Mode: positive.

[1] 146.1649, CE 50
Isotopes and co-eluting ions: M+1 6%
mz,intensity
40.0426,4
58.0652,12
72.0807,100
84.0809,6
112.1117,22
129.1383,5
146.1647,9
Level 2: spermidine | C7H19N3 | [M+H]+ | NCCCCNCCCN. (Organonitrogen compounds). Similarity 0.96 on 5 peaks. Retention time: 11.4 min.
Fragment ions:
  146.1647 C7H20N3+ (precursor)
  129.1383 C7H17N2+ loss of NH3
  72.0807 C4H10N+ (*CCCCN)
  58.0652 C3H8N+ loss of C4H12N2

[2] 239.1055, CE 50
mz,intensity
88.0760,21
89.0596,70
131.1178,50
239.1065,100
C8H18N2O4S, seen as [M+H]+; assigned to 4-(2-Hydroxyethyl)-1-piperazineethanesulfonic acid, O=S(=O)(O)CCN1CCN(CCO)CC1. Class: Diazinanes. Retention time: 11.4 min.
Fragment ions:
  239.1065 C8H19N2O4S+ (precursor)
  131.1178 C6H15N2O+ (*N1CCN(CCO)CC1)
  89.0596 C4H9O2+
  88.0760 C4H10NO+
Possible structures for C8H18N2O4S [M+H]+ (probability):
  4-(2-Hydroxyethyl)-1-piperazineethanesulfonic acid, O=S(=O)(O)CCN1CCN(CCO)CC1, p=94%
  not listed, p=6%

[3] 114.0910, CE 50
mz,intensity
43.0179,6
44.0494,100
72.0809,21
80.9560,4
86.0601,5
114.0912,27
Composition C6H12NO+; not identified further. Retention time: 11.4 min.
Fragment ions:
  114.0912 C6H12NO+ (precursor)
  86.0601 C4H8NO+ loss of C2H4
  72.0809 C4H10N+ loss of C2H2O
  44.0494 C2H6N+ loss of C4H6O
  43.0179 C2H3O+ loss of C4H9N

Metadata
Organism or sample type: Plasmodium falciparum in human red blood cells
Acquired on: Thermo Orbitrap Exploris 240
Health: infected
Material: red blood cells
Dose: 41 µM
Time: 8 h
Strain: PfD7-GFP
This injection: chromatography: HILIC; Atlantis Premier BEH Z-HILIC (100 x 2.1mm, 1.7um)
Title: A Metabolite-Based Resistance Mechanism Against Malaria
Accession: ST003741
